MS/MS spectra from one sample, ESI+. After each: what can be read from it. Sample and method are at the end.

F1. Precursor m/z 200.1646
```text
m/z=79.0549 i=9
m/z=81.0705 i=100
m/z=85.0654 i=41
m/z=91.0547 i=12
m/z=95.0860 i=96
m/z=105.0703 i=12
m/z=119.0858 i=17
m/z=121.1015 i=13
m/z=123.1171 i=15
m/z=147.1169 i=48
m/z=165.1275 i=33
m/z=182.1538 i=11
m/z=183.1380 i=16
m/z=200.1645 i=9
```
Composition C11H22NO2+; not identified further. Estimated probability 0.96. Retention 6.1 min.
Peaks:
- m/z 79.0549 C6H7+
- m/z 81.0705 C6H9+
- m/z 85.0654 C5H9O+
- m/z 91.0547 C7H7+
- m/z 95.0860 C7H11+
- m/z 105.0703 C8H9+ loss of C3H13NO2
- m/z 119.0858 C9H11+ loss of C2H11NO2
- m/z 121.1015 C9H13+ loss of C2H9NO2
- m/z 123.1171 C9H15+ loss of C2H7NO2
- m/z 147.1169 C11H15+ loss of 2 H2O + NH3
- m/z 165.1275 C11H17O+ loss of H2O + NH3
- m/z 182.1538 C11H20NO+ loss of H2O
- m/z 183.1380 C11H19O2+ loss of NH3
- m/z 200.1645 C11H22NO2+ (precursor)

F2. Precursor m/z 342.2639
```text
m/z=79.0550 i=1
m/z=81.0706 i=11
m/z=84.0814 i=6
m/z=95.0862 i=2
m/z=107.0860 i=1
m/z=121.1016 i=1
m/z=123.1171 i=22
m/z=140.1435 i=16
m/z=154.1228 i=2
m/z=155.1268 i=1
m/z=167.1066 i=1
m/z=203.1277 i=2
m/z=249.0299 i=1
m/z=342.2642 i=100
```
Composition C19H36NO4+; not identified further. Likely class: Fatty Acyls. Estimated probability 1.00. Retention 6.1 min.
Peaks:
- m/z 81.0706 C6H9+
- m/z 84.0814 C5H10N+
- m/z 95.0862 C7H11+
- m/z 121.1016 C9H13+
- m/z 123.1171 C9H15+
- m/z 140.1435 C9H18N+
- m/z 154.1228 C9H16NO+
- m/z 167.1066 C10H15O2+
- m/z 203.1277 C10H19O4+
- m/z 342.2642 C19H36NO4+ (precursor)

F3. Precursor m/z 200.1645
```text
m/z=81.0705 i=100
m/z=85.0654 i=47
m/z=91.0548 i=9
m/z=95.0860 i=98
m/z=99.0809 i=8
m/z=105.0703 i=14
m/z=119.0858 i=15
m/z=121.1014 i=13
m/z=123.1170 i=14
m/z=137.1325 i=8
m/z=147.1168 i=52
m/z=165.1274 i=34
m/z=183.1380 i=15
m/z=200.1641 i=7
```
Composition C11H22NO2+; not identified further. Estimated probability 0.96. Retention 6.2 min.
Peaks:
- m/z 81.0705 C6H9+
- m/z 85.0654 C5H9O+
- m/z 91.0548 C7H7+
- m/z 95.0860 C7H11+
- m/z 99.0809 C6H11O+
- m/z 105.0703 C8H9+ loss of C3H13NO2
- m/z 119.0858 C9H11+ loss of C2H11NO2
- m/z 121.1014 C9H13+ loss of C2H9NO2
- m/z 123.1170 C9H15+ loss of C2H7NO2
- m/z 137.1325 C10H17+ loss of CH5NO2
- m/z 147.1168 C11H15+ loss of 2 H2O + NH3
- m/z 165.1274 C11H17O+ loss of H2O + NH3
- m/z 183.1380 C11H19O2+ loss of NH3
- m/z 200.1641 C11H22NO2+ (precursor)

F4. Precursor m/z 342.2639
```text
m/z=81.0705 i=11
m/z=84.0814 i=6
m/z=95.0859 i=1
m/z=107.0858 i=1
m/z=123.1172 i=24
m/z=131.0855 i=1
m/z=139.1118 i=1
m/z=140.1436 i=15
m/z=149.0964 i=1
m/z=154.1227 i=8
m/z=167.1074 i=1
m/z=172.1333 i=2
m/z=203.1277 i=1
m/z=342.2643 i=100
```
Composition C19H36NO4+; not identified further. Estimated probability 1.00. Retention 6.2 min.
Peaks:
- m/z 81.0705 C6H9+
- m/z 84.0814 C5H10N+
- m/z 95.0859 C7H11+
- m/z 123.1172 C9H15+
- m/z 139.1118 C9H15O+
- m/z 140.1436 C9H18N+
- m/z 149.0964 C10H13O+
- m/z 154.1227 C9H16NO+
- m/z 167.1074 C10H15O2+
- m/z 172.1333 C9H18NO2+
- m/z 203.1277 C10H19O4+
- m/z 342.2643 C19H36NO4+ (precursor)

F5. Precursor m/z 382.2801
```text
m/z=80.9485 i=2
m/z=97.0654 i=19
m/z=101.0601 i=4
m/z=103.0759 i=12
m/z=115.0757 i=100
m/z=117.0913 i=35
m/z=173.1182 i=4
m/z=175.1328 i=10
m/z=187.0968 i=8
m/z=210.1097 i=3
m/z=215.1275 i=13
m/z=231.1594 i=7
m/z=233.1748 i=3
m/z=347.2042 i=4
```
C18H40NO7+; most likely C18H36O7 as [M+NH4]+. No structure assigned. Likely class: Organooxygen compounds. Estimated probability 0.96. Retention 6.3 min.
Possible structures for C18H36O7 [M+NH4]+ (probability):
- CC(O)COC(C)COC(C)COC(C)COC(C)COCC1CO1 (in silico): 7%
- CC(O)COC(C)COCC(C)OCC(C)OCC1COC(C)(C)O1: 4%
- CC(=O)COCC(C)OCC(C)OCC(C)OCC(C)OCC(C)O (in silico): 3%
- other: 86%
Peaks:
- m/z 97.0654 C6H9O+
- m/z 103.0759 C5H11O2+
- m/z 115.0757 C6H11O2+
- m/z 117.0913 C6H13O2+
- m/z 175.1328 C9H19O3+
- m/z 187.0968 C9H15O4+

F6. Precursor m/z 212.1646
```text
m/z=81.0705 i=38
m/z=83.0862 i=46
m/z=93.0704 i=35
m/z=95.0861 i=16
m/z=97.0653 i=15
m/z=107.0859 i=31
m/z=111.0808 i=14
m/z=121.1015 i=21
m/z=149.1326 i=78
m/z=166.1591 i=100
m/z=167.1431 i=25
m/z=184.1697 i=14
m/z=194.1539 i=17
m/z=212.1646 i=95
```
Composition C12H22NO2+; not identified further. Estimated probability 1.00. Retention 6.4 min.
Peaks:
- m/z 81.0705 C6H9+
- m/z 83.0862 C6H11+
- m/z 93.0704 C7H9+
- m/z 95.0861 C7H11+
- m/z 97.0653 C6H9O+
- m/z 107.0859 C8H11+
- m/z 111.0808 C7H11O+
- m/z 121.1015 C9H13+ loss of C3H9NO2
- m/z 149.1326 C11H17+ loss of CH5NO2
- m/z 166.1591 C11H20N+ loss of CH2O2
- m/z 167.1431 C11H19O+ loss of CH3NO
- m/z 184.1697 C11H22NO+ loss of CO
- m/z 194.1539 C12H20NO+ loss of H2O
- m/z 212.1646 C12H22NO2+ (precursor)

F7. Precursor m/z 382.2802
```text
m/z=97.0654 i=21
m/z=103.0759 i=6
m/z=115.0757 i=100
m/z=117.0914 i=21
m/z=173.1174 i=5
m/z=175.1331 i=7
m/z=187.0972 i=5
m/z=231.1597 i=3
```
C18H40NO7+; most likely C18H36O7 as [M+NH4]+. No structure assigned. Likely class: Organooxygen compounds. Estimated probability 0.99. Retention 6.4 min.
Possible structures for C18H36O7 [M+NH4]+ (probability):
- CC(O)COC(C)COC(C)COC(C)COC(C)COCC1CO1 (in silico): 7%
- CC(O)COC(C)COCC(C)OCC(C)OCC1COC(C)(C)O1: 4%
- CC(=O)COCC(C)OCC(C)OCC(C)OCC(C)OCC(C)O (in silico): 3%
- other: 86%
Peaks:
- m/z 97.0654 C6H9O+
- m/z 103.0759 C5H11O2+
- m/z 115.0757 C6H11O2+
- m/z 117.0914 C6H13O2+
- m/z 173.1174 C9H17O3+
- m/z 175.1331 C9H19O3+
- m/z 187.0972 C9H15O4+

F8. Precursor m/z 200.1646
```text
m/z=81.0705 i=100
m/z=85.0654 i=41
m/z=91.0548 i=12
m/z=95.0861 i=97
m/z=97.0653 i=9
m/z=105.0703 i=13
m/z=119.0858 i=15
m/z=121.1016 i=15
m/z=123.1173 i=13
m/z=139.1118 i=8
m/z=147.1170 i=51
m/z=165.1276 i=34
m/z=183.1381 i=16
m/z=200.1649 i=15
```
Composition C11H22NO2+; not identified further. Estimated probability 0.96. Retention 6.4 min.
Peaks:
- m/z 81.0705 C6H9+
- m/z 85.0654 C5H9O+
- m/z 91.0548 C7H7+
- m/z 95.0861 C7H11+
- m/z 97.0653 C6H9O+
- m/z 105.0703 C8H9+ loss of C3H13NO2
- m/z 119.0858 C9H11+ loss of C2H11NO2
- m/z 121.1016 C9H13+ loss of C2H9NO2
- m/z 123.1173 C9H15+ loss of C2H7NO2
- m/z 139.1118 C9H15O+ loss of C2H7NO
- m/z 147.1170 C11H15+ loss of 2 H2O + NH3
- m/z 165.1276 C11H17O+ loss of H2O + NH3
- m/z 183.1381 C11H19O2+ loss of NH3
- m/z 200.1649 C11H22NO2+ (precursor)

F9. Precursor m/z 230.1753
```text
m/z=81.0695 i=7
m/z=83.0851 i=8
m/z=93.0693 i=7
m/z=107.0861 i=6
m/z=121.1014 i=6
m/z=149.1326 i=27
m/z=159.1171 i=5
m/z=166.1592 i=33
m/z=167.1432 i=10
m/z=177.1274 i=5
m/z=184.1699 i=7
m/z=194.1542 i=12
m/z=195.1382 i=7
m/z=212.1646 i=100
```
C12H24NO3+; most likely C12H23NO3 as [M+H]+. No structure assigned. Likely class: Fatty Acyls. Estimated probability 0.98. Retention 6.4 min.
Possible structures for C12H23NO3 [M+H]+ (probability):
- 12-amino-12-oxododecanoic acid, NC(=O)CCCCCCCCCCC(=O)O (in silico): 21%
- other: 79%
Peaks:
- m/z 81.0695 C6H9+
- m/z 83.0851 C6H11+
- m/z 93.0693 C7H9+
- m/z 107.0861 C8H11+
- m/z 121.1014 C9H13+
- m/z 149.1326 C11H17+ loss of CH7NO3
- m/z 159.1171 C12H15+ loss of H9NO3
- m/z 166.1592 C11H20N+ loss of CH2O2 + H2O
- m/z 167.1432 C11H19O+ loss of CH5NO2
- m/z 177.1274 C12H17O+ loss of 2 H2O + NH3
- m/z 184.1699 C11H22NO+ loss of CH2O2
- m/z 194.1542 C12H20NO+ loss of 2 H2O
- m/z 195.1382 C12H19O2+ loss of H2O + NH3
- m/z 212.1646 C12H22NO2+ loss of H2O

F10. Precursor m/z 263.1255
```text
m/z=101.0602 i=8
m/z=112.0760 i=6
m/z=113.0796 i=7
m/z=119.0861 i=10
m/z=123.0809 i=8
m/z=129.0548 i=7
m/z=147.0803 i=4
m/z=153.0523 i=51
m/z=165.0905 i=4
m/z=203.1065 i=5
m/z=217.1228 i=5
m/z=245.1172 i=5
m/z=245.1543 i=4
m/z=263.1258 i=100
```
Composition C13H20NaO4+; not identified further. Another ion of the same compound would help confirm this. Estimated probability 0.98. Retention 6.5 min.
Peaks:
- m/z 101.0602 C5H9O2+
- m/z 119.0861 C9H11+
- m/z 123.0809 C8H11O+
- m/z 129.0548 C6H9O3+
- m/z 147.0803 C10H11O+
- m/z 153.0523 C6H10NaO3+
- m/z 203.1065 C13H15O2+ loss of H5NaO2
- m/z 263.1258 C13H20NaO4+ (precursor)

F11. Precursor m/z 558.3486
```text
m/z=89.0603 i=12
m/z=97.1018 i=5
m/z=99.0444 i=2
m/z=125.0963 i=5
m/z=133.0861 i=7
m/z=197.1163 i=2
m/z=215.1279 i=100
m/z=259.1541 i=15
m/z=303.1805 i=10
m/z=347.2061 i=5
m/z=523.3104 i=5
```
C25H52NO12+; most likely C25H48O12 as [M+NH4]+. No structure assigned. Estimated probability 1.00. Retention 6.5 min.
Possible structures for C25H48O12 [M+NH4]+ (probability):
- O=C(O)CCCCCCCC(=O)OCCOCCOCCOCCOCCOCCOCCOCCO (in silico): 13%
- O=C(CCCCCCCC(=O)OCCOCCOCCOCCO)OCCOCCOCCOCCO (in silico): 9%
- other: 78%
Peaks:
- m/z 89.0603 C4H9O2+
- m/z 97.1018 C7H13+
- m/z 125.0963 C8H13O+
- m/z 133.0861 C6H13O3+
- m/z 215.1279 C11H19O4+
- m/z 259.1541 C13H23O5+
- m/z 303.1805 C15H27O6+

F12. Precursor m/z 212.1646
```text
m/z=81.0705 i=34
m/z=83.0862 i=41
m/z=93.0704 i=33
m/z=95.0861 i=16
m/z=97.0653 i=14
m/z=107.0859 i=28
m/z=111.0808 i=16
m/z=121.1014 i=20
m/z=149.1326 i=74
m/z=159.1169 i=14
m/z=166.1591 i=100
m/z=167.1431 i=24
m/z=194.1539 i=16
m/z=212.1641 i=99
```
Composition C12H22NO2+; not identified further. Estimated probability 1.00. Retention 6.5 min.
Peaks:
- m/z 81.0705 C6H9+
- m/z 83.0862 C6H11+
- m/z 93.0704 C7H9+
- m/z 95.0861 C7H11+
- m/z 97.0653 C6H9O+
- m/z 107.0859 C8H11+
- m/z 111.0808 C7H11O+
- m/z 121.1014 C9H13+ loss of C3H9NO2
- m/z 149.1326 C11H17+ loss of CH5NO2
- m/z 159.1169 C12H15+ loss of 2 H2O + NH3
- m/z 166.1591 C11H20N+ loss of CH2O2
- m/z 167.1431 C11H19O+ loss of CH3NO
- m/z 194.1539 C12H20NO+ loss of H2O
- m/z 212.1641 C12H22NO2+ (precursor)

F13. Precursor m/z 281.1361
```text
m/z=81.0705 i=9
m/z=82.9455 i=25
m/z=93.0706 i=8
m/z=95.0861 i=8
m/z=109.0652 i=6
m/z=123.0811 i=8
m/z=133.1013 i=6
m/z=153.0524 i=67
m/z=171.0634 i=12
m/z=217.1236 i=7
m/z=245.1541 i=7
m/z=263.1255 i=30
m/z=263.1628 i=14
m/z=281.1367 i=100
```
Composition C13H22NaO5+; not identified further. Another ion of the same compound would help confirm this. Estimated probability 0.98. Retention 6.5 min.
Peaks:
- m/z 81.0705 C6H9+
- m/z 93.0706 C7H9+
- m/z 95.0861 C7H11+
- m/z 109.0652 C7H9O+
- m/z 123.0811 C8H11O+
- m/z 133.1013 C10H13+
- m/z 153.0524 C6H10NaO3+
- m/z 171.0634 C6H12NaO4+
- m/z 263.1255 C13H20NaO4+ loss of H2O
- m/z 281.1367 C13H22NaO5+ (precursor)

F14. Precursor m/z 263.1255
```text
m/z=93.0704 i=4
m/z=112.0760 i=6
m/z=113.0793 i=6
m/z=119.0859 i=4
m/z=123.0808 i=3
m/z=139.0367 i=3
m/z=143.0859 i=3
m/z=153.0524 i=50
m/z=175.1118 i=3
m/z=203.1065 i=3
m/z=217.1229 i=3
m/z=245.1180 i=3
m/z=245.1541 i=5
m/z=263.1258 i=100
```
Composition C13H20NaO4+; not identified further. Another ion of the same compound would help confirm this. Estimated probability 0.98. Retention 6.6 min.
Peaks:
- m/z 93.0704 C7H9+
- m/z 119.0859 C9H11+
- m/z 123.0808 C8H11O+
- m/z 139.0367 C5H8NaO3+
- m/z 143.0859 C11H11+
- m/z 153.0524 C6H10NaO3+
- m/z 175.1118 C12H15O+ loss of CH5NaO3
- m/z 203.1065 C13H15O2+ loss of H5NaO2
- m/z 263.1258 C13H20NaO4+ (precursor)

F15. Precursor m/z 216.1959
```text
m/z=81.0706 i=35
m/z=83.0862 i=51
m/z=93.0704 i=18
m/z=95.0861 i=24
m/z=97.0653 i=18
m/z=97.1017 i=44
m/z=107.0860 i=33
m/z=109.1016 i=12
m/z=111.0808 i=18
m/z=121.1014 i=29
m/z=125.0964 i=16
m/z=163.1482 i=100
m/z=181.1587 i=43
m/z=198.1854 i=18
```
Composition C12H26NO2+; not identified further. Estimated probability 1.00. Retention 6.6 min.
Peaks:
- m/z 81.0706 C6H9+
- m/z 83.0862 C6H11+
- m/z 93.0704 C7H9+
- m/z 95.0861 C7H11+
- m/z 97.0653 C6H9O+
- m/z 97.1017 C7H13+
- m/z 107.0860 C8H11+
- m/z 109.1016 C8H13+
- m/z 111.0808 C7H11O+
- m/z 121.1014 C9H13+ loss of C3H13NO2
- m/z 163.1482 C12H19+ loss of 2 H2O + NH3
- m/z 181.1587 C12H21O+ loss of H2O + NH3
- m/z 198.1854 C12H24NO+ loss of H2O

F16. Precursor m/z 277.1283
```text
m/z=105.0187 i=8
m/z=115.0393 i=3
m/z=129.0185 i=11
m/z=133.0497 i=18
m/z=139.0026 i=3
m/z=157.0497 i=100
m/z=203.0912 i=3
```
C12H20O7, seen as [M+H]+. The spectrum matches Triethyl citrate, CCOC(=O)CC(O)(CC(=O)OCC)C(=O)OCC (MSI level 2). Belongs to Organic acids and derivatives > Carboxylic acids and derivatives. Retention 6.6 min.
Peaks:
- m/z 105.0187 C3H5O4+
- m/z 115.0393 C5H7O3+
- m/z 129.0185 C5H5O4+
- m/z 133.0497 C5H9O4+
- m/z 157.0497 C7H9O4+
- m/z 203.0912 C9H15O5+ loss of C3H6O2

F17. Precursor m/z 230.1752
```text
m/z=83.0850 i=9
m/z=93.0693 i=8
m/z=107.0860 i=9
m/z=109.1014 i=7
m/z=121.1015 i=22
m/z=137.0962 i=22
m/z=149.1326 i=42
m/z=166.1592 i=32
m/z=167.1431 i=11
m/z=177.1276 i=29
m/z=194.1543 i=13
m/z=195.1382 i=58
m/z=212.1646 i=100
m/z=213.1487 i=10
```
C12H24NO3+; most likely C12H23NO3 as [M+H]+. No structure assigned. Likely class: Fatty Acyls. Estimated probability 0.96. Retention 6.6 min.
Possible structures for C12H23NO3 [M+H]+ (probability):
- 12-amino-12-oxododecanoic acid, NC(=O)CCCCCCCCCCC(=O)O (in silico): 21%
- other: 79%
Peaks:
- m/z 83.0850 C6H11+
- m/z 93.0693 C7H9+
- m/z 107.0860 C8H11+
- m/z 109.1014 C8H13+
- m/z 121.1015 C9H13+
- m/z 137.0962 C9H13O+ loss of C3H11NO2
- m/z 149.1326 C11H17+ loss of CH7NO3
- m/z 166.1592 C11H20N+ loss of CH2O2 + H2O
- m/z 167.1431 C11H19O+ loss of CH5NO2
- m/z 177.1276 C12H17O+ loss of 2 H2O + NH3
- m/z 194.1543 C12H20NO+ loss of 2 H2O
- m/z 195.1382 C12H19O2+ loss of H2O + NH3
- m/z 212.1646 C12H22NO2+ loss of H2O
- m/z 213.1487 C12H21O3+ loss of NH3

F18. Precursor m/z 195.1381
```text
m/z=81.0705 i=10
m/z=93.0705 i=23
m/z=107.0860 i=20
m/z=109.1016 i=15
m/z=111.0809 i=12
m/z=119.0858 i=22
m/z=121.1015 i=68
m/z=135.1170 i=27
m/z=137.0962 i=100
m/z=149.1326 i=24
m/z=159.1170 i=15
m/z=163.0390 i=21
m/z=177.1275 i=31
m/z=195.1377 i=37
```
Composition C12H19O2+; not identified further. Estimated probability 1.00. Retention 6.6 min.
Peaks:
- m/z 81.0705 C6H9+
- m/z 93.0705 C7H9+
- m/z 107.0860 C8H11+ loss of C4H8O2
- m/z 109.1016 C8H13+ loss of C4H6O2
- m/z 111.0809 C7H11O+ loss of C5H8O
- m/z 119.0858 C9H11+ loss of C3H8O2
- m/z 121.1015 C9H13+ loss of C3H6O2
- m/z 135.1170 C10H15+ loss of C2H4O2
- m/z 137.0962 C9H13O+ loss of C3H6O
- m/z 149.1326 C11H17+ loss of CH2O2
- m/z 159.1170 C12H15+ loss of 2 H2O
- m/z 177.1275 C12H17O+ loss of H2O
- m/z 195.1377 C12H19O2+ (precursor)

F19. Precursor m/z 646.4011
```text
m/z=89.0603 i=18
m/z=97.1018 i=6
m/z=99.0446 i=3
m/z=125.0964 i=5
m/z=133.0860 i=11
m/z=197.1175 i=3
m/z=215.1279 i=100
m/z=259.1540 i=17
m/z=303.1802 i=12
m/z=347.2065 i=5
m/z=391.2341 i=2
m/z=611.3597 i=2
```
C29H60NO14+; most likely C29H56O14 as [M+NH4]+. No structure assigned. Estimated probability 0.99. Retention 6.6 min.
Possible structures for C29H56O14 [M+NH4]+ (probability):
- O=C(O)CCCCCCCC(=O)OCCOCCOCCOCCOCCOCCOCCOCCOCCOCCO (in silico): 16%
- other: 84%
Peaks:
- m/z 89.0603 C4H9O2+
- m/z 97.1018 C7H13+
- m/z 125.0964 C8H13O+
- m/z 133.0860 C6H13O3+
- m/z 215.1279 C11H19O4+
- m/z 259.1540 C13H23O5+
- m/z 347.2065 C17H31O7+

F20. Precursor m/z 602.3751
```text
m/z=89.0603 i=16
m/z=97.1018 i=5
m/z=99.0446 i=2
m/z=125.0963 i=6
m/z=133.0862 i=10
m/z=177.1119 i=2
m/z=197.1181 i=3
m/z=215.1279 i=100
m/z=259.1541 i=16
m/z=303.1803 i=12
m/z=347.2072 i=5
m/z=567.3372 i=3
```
C27H56NO13+; most likely C27H52O13 as [M+NH4]+. No structure assigned. Estimated probability 0.98. Retention 6.6 min.
Possible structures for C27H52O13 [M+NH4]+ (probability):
- O=C(O)CCCCCCCC(=O)OCCOCCOCCOCCOCCOCCOCCOCCOCCO (in silico): 15%
- O=C(CCCCCCCC(=O)OCCOCCOCCOCCOCCO)OCCOCCOCCOCCO (in silico): 7%
- other: 78%
Peaks:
- m/z 89.0603 C4H9O2+
- m/z 97.1018 C7H13+
- m/z 125.0963 C8H13O+
- m/z 133.0862 C6H13O3+
- m/z 215.1279 C11H19O4+
- m/z 259.1541 C13H23O5+
- m/z 303.1803 C15H27O6+

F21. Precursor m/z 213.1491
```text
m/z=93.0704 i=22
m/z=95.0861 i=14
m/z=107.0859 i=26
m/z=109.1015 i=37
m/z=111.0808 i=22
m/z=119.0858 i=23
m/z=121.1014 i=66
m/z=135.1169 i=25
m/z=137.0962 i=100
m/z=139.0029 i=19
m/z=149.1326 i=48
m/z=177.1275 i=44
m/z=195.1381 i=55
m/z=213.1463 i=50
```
Unknown. Retention 6.6 min.

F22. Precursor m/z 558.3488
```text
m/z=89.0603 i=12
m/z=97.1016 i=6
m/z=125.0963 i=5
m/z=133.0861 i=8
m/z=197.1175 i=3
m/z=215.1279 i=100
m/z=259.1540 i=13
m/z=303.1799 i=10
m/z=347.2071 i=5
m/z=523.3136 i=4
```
C25H52NO12+; most likely C25H48O12 as [M+NH4]+. No structure assigned. Estimated probability 1.00. Retention 6.7 min.
Possible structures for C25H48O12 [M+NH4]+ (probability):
- O=C(O)CCCCCCCC(=O)OCCOCCOCCOCCOCCOCCOCCOCCO (in silico): 13%
- O=C(CCCCCCCC(=O)OCCOCCOCCOCCO)OCCOCCOCCOCCO (in silico): 9%
- other: 78%
Peaks:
- m/z 89.0603 C4H9O2+
- m/z 97.1016 C7H13+
- m/z 125.0963 C8H13O+
- m/z 133.0861 C6H13O3+
- m/z 215.1279 C11H19O4+
- m/z 259.1540 C13H23O5+
- m/z 523.3136 C25H47O11+ loss of H2O + NH3

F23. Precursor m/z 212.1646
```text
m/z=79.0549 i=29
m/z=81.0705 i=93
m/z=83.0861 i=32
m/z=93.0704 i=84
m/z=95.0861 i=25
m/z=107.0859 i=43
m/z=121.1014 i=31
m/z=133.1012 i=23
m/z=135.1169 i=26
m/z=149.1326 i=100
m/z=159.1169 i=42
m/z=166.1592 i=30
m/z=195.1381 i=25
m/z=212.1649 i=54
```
Composition C12H22NO2+; not identified further. Estimated probability 1.00. Retention 6.7 min.
Peaks:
- m/z 79.0549 C6H7+
- m/z 81.0705 C6H9+
- m/z 83.0861 C6H11+
- m/z 93.0704 C7H9+
- m/z 95.0861 C7H11+
- m/z 107.0859 C8H11+
- m/z 121.1014 C9H13+ loss of C3H9NO2
- m/z 133.1012 C10H13+ loss of C2H9NO2
- m/z 135.1169 C10H15+ loss of C2H7NO2
- m/z 149.1326 C11H17+ loss of CH5NO2
- m/z 159.1169 C12H15+ loss of 2 H2O + NH3
- m/z 166.1592 C11H20N+ loss of CH2O2
- m/z 195.1381 C12H19O2+ loss of NH3
- m/z 212.1649 C12H22NO2+ (precursor)

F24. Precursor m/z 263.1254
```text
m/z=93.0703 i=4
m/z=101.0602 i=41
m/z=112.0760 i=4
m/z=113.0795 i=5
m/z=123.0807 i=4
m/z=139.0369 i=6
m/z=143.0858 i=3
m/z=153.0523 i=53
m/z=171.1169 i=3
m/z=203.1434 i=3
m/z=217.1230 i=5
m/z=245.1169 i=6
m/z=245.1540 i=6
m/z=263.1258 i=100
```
Composition C13H20NaO4+; not identified further. Another ion of the same compound would help confirm this. Estimated probability 0.98. Retention 6.7 min.
Peaks:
- m/z 93.0703 C7H9+
- m/z 101.0602 C5H9O2+
- m/z 123.0807 C8H11O+
- m/z 139.0369 C5H8NaO3+
- m/z 143.0858 C11H11+
- m/z 153.0523 C6H10NaO3+
- m/z 171.1169 C13H15+ loss of H5NaO4
- m/z 263.1258 C13H20NaO4+ (precursor)

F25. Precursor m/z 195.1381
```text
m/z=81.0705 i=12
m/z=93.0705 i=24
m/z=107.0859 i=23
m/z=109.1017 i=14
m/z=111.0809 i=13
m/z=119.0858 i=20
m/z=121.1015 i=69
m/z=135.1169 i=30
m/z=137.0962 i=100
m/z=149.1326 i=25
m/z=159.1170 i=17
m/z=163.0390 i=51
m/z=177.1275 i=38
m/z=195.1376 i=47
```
Composition C12H19O2+; not identified further. Estimated probability 1.00. May be an in-source fragment of F21. Retention 6.7 min.
Peaks:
- m/z 81.0705 C6H9+
- m/z 93.0705 C7H9+
- m/z 107.0859 C8H11+ loss of C4H8O2
- m/z 109.1017 C8H13+ loss of C4H6O2
- m/z 111.0809 C7H11O+ loss of C5H8O
- m/z 119.0858 C9H11+ loss of C3H8O2
- m/z 121.1015 C9H13+ loss of C3H6O2
- m/z 135.1169 C10H15+ loss of C2H4O2
- m/z 137.0962 C9H13O+ loss of C3H6O
- m/z 149.1326 C11H17+ loss of CH2O2
- m/z 159.1170 C12H15+ loss of 2 H2O
- m/z 177.1275 C12H17O+ loss of H2O
- m/z 195.1376 C12H19O2+ (precursor)

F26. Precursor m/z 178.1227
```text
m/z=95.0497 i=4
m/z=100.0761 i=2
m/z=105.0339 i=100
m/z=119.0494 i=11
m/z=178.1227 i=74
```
Composition C11H16NO+; not identified further. Estimated probability 1.00. Retention 6.7 min.
Peaks:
- m/z 105.0339 C7H5O+ loss of C4H11N
- m/z 119.0494 C8H7O+ loss of C3H9N
- m/z 178.1227 C11H16NO+ (precursor)

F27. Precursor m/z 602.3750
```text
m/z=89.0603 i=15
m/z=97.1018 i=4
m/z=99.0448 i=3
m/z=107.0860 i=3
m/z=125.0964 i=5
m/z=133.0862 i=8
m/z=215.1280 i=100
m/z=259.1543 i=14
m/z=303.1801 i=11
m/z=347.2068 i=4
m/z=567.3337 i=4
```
C27H56NO13+; most likely C27H52O13 as [M+NH4]+. No structure assigned. Estimated probability 0.98. Retention 6.7 min.
Possible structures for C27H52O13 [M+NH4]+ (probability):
- O=C(O)CCCCCCCC(=O)OCCOCCOCCOCCOCCOCCOCCOCCOCCO (in silico): 15%
- O=C(CCCCCCCC(=O)OCCOCCOCCOCCOCCO)OCCOCCOCCOCCO (in silico): 7%
- other: 78%
Peaks:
- m/z 89.0603 C4H9O2+
- m/z 97.1018 C7H13+
- m/z 125.0964 C8H13O+
- m/z 133.0862 C6H13O3+
- m/z 215.1280 C11H19O4+
- m/z 259.1543 C13H23O5+

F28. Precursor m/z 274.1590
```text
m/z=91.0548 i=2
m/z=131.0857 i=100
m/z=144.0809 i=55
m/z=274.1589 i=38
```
C20H20N+; most likely C20H19N as [M+H]+. No structure assigned. Estimated probability 0.95. Retention 6.8 min.
Peaks:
- m/z 131.0857 C10H11+
- m/z 144.0809 C10H10N+
- m/z 274.1589 C20H20N+ (precursor)

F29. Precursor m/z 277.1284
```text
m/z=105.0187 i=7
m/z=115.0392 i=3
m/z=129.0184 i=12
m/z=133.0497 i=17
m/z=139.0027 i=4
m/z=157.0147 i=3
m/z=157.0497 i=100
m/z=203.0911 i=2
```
Putatively Triethyl citrate (C12H20O7, [M+H]+): CCOC(=O)CC(O)(CC(=O)OCC)C(=O)OCC. Class: Organic acids and derivatives > Carboxylic acids and derivatives. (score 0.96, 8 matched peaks). Retention 6.8 min.
Peaks:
- m/z 105.0187 C3H5O4+
- m/z 115.0392 C5H7O3+
- m/z 129.0184 C5H5O4+
- m/z 133.0497 C5H9O4+
- m/z 157.0497 C7H9O4+

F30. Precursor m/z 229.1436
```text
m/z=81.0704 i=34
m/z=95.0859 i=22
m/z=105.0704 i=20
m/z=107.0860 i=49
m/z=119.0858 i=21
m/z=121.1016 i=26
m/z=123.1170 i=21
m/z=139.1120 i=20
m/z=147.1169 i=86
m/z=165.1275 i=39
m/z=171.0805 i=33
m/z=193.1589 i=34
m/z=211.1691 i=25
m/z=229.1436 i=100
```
C12H21O4+; most likely C12H20O4 as [M+H]+. No structure assigned. Estimated probability 0.82. Retention 6.8 min.
Peaks:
- m/z 81.0704 C6H9+
- m/z 95.0859 C7H11+
- m/z 105.0704 C8H9+
- m/z 107.0860 C8H11+
- m/z 119.0858 C9H11+
- m/z 121.1016 C9H13+
- m/z 123.1170 C9H15+
- m/z 139.1120 C9H15O+ loss of C3H6O3
- m/z 147.1169 C11H15+ loss of CH6O4
- m/z 165.1275 C11H17O+ loss of CH2O2 + H2O
- m/z 229.1436 C12H21O4+ (precursor)

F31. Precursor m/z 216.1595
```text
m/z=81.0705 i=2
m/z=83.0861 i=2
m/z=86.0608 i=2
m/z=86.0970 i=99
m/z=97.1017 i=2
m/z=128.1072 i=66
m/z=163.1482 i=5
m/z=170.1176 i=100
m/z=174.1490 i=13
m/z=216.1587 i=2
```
Neutral formula C11H21NO3 ([M+H]+); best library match Ethyl 3-(N-butylacetamido)propionate, SMILES CCCCN(CCC(=O)OCC)C(C)=O. Belongs to Organic acids and derivatives / Carboxylic acids and derivatives. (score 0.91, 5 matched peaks). Retention 6.8 min.
Peaks:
- m/z 86.0970 C5H12N+
- m/z 128.1072 C7H14NO+ from *CN(CCCC)C(C)=O
- m/z 170.1176 C9H16NO2+ loss of C2H6O
- m/z 174.1490 C9H20NO2+ loss of C2H2O
- m/z 216.1587 C11H22NO3+ (precursor)

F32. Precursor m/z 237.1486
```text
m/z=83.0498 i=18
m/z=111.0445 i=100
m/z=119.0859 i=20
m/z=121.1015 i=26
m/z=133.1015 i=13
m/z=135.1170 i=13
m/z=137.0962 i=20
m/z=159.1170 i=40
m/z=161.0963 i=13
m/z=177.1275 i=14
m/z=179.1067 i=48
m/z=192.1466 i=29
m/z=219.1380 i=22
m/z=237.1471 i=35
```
C14H21O3+; most likely C14H20O3 as [M+H]+. No structure assigned. Estimated probability 0.88. Retention 6.8 min.
Peaks:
- m/z 83.0498 C5H7O+
- m/z 111.0445 C6H7O2+
- m/z 119.0859 C9H11+
- m/z 121.1015 C9H13+
- m/z 133.1015 C10H13+
- m/z 135.1170 C10H15+
- m/z 137.0962 C9H13O+
- m/z 159.1170 C12H15+ loss of C2H6O3
- m/z 161.0963 C11H13O+ loss of C3H8O2
- m/z 177.1275 C12H17O+ loss of C2H4O2
- m/z 179.1067 C11H15O2+ loss of C3H6O
- m/z 219.1380 C14H19O2+ loss of H2O
- m/z 237.1471 C14H21O3+ (precursor)

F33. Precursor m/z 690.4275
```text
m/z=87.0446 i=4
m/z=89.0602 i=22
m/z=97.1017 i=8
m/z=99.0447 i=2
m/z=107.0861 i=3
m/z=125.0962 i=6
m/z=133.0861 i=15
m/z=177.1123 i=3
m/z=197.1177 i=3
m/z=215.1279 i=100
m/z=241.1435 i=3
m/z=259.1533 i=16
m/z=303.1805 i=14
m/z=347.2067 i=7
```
C31H64NO15+; most likely C31H60O15 as [M+NH4]+. No structure assigned. Estimated probability 0.98. Retention 6.8 min.
Possible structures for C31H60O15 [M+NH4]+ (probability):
- O=C(O)CCCCCCCC(=O)OCCOCCOCCOCCOCCOCCOCCOCCOCCOCCOCCO (in silico): 20%
- other: 80%
Peaks:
- m/z 89.0602 C4H9O2+
- m/z 97.1017 C7H13+
- m/z 125.0962 C8H13O+
- m/z 133.0861 C6H13O3+
- m/z 215.1279 C11H19O4+
- m/z 303.1805 C15H27O6+
- m/z 347.2067 C17H31O7+

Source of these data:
Instrument: Q Exactive
Sample: run type: blank
Title: Hawaii SMART and MBHUI coastal survey by LC-MS/MS
Keywords: DOM, Hawaii, Non-targeted LC-MS/MS
Repository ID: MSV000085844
